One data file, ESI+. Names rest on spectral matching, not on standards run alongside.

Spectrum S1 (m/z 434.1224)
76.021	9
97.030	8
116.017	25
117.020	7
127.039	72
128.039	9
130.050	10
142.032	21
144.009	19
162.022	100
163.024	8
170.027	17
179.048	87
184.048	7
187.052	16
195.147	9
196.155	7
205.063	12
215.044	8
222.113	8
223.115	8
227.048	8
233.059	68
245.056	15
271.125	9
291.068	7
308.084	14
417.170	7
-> Ion C16H24N3O9S+, likely [M+H]+ of C16H23N3O9S; structure open. Likely class: Carboxylic acids and derivatives. tR 2.4 min.

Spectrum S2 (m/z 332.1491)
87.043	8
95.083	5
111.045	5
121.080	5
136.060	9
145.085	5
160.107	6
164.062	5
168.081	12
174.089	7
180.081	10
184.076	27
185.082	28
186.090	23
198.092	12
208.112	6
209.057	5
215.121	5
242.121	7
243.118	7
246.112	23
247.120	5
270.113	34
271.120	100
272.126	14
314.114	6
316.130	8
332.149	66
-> Ion formula C18H22NO5+; adduct and structure open. tR 2.4 min.

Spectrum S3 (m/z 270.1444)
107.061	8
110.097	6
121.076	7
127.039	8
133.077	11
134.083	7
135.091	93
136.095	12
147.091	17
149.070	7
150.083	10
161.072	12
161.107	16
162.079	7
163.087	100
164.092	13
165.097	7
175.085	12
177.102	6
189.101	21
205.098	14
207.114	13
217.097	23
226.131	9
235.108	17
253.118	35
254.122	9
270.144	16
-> Ion C12H20N3O4+, likely [M+H]+ of C12H19N3O4; structure open. tR 2.5 min.

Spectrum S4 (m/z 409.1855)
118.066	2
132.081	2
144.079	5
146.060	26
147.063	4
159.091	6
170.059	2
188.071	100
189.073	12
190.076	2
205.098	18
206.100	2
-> Assigned ions: 205.098 C11H13N2O2+, 188.071 C11H10NO2+, 159.091 C10H11N2+, 146.060 C9H8NO+. Ion formula C22H25N4O4+; adduct and structure open. Likely class: Indoles and derivatives. tR 2.8 min.
Structure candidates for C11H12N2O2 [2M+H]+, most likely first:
  Tryptophan, NC(Cc1c[nH]c2ccccc12)C(=O)O 30%
  something else 70%

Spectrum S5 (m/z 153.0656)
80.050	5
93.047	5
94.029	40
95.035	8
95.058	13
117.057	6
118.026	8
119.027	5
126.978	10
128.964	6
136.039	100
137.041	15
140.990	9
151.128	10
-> Ion C7H9N2O2+, likely [M+H]+ of C7H8N2O2; structure open. tR 2.9 min.
Structure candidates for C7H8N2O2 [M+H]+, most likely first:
  N1-Methyl-4-pyridone-3-carboxamide, Cn1ccc(=O)c(C(N)=O)c1 43%
  something else 57%

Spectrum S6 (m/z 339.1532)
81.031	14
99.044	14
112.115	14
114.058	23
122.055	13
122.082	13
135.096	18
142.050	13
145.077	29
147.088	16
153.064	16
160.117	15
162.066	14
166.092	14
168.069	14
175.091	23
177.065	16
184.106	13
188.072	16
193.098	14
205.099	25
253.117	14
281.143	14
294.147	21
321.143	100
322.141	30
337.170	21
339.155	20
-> Ion C14H24N2NaO6+, likely [M+Na]+ of C14H24N2O6; structure open. Likely class: Diazines. This ion alone may not settle the call. tR 3.0 min.

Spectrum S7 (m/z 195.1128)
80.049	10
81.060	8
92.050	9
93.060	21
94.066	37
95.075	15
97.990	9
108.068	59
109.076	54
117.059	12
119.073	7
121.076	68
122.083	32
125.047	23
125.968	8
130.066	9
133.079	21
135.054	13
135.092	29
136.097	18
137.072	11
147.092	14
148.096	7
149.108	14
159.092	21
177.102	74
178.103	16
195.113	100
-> Peaks explained: 177.102 C10H13N2O+, 121.076 C7H9N2+, 109.076 C6H9N2+, 94.066 C6H8N+. Ion C10H15N2O2+, likely [M+H]+ of C10H14N2O2; structure open. Likely class: Carboxylic acids and derivatives. tR 3.0 min.

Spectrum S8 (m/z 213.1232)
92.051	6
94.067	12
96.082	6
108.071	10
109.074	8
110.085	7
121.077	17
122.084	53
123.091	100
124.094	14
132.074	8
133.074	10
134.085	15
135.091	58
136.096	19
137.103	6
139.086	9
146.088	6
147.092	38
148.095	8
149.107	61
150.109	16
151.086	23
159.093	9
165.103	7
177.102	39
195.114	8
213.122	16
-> Ion C10H17N2O3+, likely [M+H]+ of C10H16N2O3; structure open. Likely class: Diazines. tR 3.1 min.
Structure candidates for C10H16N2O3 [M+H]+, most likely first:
  4-(5,6-dimethylpyrazin-2-yl)butane-1,2,3-triol, Cc1ncc(CC(O)C(O)CO)nc1C 13%
  Cc1cnc(C)c(CC(O)C(O)CO)n1 (in silico) 6%
  Cc1cnc(CC(O)C(O)CO)c(C)n1 (in silico) 3%
  something else 78%

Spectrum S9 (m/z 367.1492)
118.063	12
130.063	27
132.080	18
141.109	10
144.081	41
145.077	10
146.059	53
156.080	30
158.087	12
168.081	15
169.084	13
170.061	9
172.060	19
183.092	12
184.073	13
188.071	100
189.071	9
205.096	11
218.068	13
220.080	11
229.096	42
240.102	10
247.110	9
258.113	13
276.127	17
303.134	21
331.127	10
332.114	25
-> Fragment formulas: 188.071 C11H10NO2+, 146.059 C9H8NO+. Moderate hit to 1-beta-D-Glucopyranosyl-L-tryptophan, NC(Cc1cn(C2OC(CO)C(O)C(O)C2O)c2ccccc12)C(=O)O; C17H22N2O7 as [M+H]+. The formula is firmer than the structure. Belongs to Nucleosides, nucleotides, and analogues / Nucleoside and nucleotide analogues. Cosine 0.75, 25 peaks. tR 3.2 min.

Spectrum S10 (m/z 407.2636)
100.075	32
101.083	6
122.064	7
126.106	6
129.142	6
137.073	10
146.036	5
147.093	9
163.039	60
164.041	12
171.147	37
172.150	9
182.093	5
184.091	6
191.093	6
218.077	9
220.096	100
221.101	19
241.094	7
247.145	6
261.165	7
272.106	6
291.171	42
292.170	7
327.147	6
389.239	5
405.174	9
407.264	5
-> Ion C21H35N4O4+, likely [M+H]+ of C21H34N4O4; structure open. tR 3.2 min.

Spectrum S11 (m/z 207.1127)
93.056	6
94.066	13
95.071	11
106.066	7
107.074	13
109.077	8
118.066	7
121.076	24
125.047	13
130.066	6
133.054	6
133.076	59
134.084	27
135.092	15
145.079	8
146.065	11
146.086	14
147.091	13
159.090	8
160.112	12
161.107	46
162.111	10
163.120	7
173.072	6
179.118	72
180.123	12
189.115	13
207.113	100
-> Main product ions: 179.118 C10H15N2O+, 161.107 C10H13N2+, 147.091 C9H11N2+, 135.092 C8H11N2+, 133.076 C8H9N2+, 121.076 C7H9N2+. Ion formula C11H15N2O2+; adduct and structure open. tR 3.4 min.

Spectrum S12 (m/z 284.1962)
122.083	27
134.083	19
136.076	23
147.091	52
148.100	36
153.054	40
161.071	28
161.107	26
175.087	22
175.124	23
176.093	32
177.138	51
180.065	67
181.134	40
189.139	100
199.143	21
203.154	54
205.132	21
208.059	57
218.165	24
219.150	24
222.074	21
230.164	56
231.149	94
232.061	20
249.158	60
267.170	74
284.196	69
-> Ion C14H26N3O3+, likely [M+H]+ of C14H25N3O3; structure open. Likely class: Diazines. tR 3.5 min.

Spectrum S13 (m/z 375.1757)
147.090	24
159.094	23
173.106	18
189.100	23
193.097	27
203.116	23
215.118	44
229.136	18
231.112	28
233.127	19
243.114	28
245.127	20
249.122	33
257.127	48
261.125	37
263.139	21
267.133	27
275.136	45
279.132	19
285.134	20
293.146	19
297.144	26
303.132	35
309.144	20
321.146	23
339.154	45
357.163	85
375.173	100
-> Peaks explained: 357.163 C16H25N2O7+, 339.154 C16H23N2O6+, 261.125 C14H17N2O3+, 257.127 C15H17N2O2+, 249.122 C13H17N2O3+, 215.118 C13H15N2O+. Ion C16H27N2O8+, likely [M+H]+ of C16H26N2O8; structure open. tR 3.5 min.

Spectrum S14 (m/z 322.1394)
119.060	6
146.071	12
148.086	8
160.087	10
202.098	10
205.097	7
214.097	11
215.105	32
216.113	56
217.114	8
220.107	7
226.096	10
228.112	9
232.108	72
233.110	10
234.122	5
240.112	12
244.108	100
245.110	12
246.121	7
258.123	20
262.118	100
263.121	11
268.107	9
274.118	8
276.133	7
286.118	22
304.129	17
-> Ion C15H20N3O5+, likely [M+H]+ of C15H19N3O5; structure open. tR 3.6 min.

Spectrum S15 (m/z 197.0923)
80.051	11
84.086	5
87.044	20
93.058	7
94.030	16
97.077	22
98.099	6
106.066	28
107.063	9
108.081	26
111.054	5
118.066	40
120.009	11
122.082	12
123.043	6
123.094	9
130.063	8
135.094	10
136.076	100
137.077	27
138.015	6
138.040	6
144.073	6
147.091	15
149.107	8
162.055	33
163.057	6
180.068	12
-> Peaks explained: 162.055 C9H8NO2+, 136.076 C8H10NO+, 118.066 C8H8N+. Ion formula C9H13N2O3+; adduct and structure open. tR 3.6 min.

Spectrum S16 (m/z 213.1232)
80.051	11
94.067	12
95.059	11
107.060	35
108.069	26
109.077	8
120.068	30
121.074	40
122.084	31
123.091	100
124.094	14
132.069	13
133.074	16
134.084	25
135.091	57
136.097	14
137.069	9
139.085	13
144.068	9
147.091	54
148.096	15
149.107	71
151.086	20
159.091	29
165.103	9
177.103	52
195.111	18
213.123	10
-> Ion C10H17N2O3+, likely [M+H]+ of C10H16N2O3; structure open. Likely class: Diazines. tR 3.6 min.
Structure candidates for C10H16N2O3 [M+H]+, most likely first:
  4-(5,6-dimethylpyrazin-2-yl)butane-1,2,3-triol, Cc1ncc(CC(O)C(O)CO)nc1C 13%
  Cc1cnc(C)c(CC(O)C(O)CO)n1 (in silico) 6%
  Cc1cnc(CC(O)C(O)CO)c(C)n1 (in silico) 3%
  something else 78%

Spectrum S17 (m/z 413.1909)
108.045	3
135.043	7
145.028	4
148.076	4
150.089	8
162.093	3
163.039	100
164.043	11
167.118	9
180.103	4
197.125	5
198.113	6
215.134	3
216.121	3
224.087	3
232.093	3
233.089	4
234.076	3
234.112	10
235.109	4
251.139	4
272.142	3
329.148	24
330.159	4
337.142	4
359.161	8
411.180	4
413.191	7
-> Ion C19H29N2O8+, likely [M+H]+ of C19H28N2O8; structure open. Likely class: Cinnamic acids and derivatives. tR 3.7 min.
Structure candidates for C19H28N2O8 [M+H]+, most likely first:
  O=C(C=Cc1ccc(O)c(O)c1)NCCCCNCC(=O)C(O)C(O)C(O)CO (in silico) 18%
  something else 82%

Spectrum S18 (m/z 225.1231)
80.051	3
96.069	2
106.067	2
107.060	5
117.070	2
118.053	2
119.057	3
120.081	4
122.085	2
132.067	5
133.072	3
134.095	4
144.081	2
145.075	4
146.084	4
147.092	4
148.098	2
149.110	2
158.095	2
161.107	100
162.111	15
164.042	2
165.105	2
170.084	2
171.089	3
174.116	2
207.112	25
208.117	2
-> Peaks explained: 207.112 C11H15N2O2+, 161.107 C10H13N2+. Ion formula C11H17N2O3+; adduct and structure open. tR 3.7 min.

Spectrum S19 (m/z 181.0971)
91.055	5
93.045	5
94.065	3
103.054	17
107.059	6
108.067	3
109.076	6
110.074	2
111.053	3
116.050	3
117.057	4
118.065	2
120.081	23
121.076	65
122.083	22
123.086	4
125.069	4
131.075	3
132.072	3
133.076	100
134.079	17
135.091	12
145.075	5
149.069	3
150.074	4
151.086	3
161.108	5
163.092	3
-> Ion formula C9H13N2O2+; adduct and structure open. tR 3.8 min.

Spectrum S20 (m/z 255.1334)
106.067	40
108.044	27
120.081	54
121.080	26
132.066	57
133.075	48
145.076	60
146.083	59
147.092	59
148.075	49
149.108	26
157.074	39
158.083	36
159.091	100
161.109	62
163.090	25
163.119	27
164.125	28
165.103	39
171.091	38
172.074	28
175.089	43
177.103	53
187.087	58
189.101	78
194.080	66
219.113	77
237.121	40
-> Fragment formulas: 219.113 C12H15N2O2+, 194.080 C10H12NO3+, 159.091 C10H11N2+, 145.076 C9H9N2+. Ion C12H19N2O4+, likely [M+H]+ of C12H18N2O4; structure open. tR 3.8 min.

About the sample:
Species: Solanum tuberosum
MS platform: maXis Impact
Material: potato tuber
Method: C18 reversed-phase, positive polarity, maXis Impact
Treatment: Fries
Flesh color: White
Strain: Atlantic
Project: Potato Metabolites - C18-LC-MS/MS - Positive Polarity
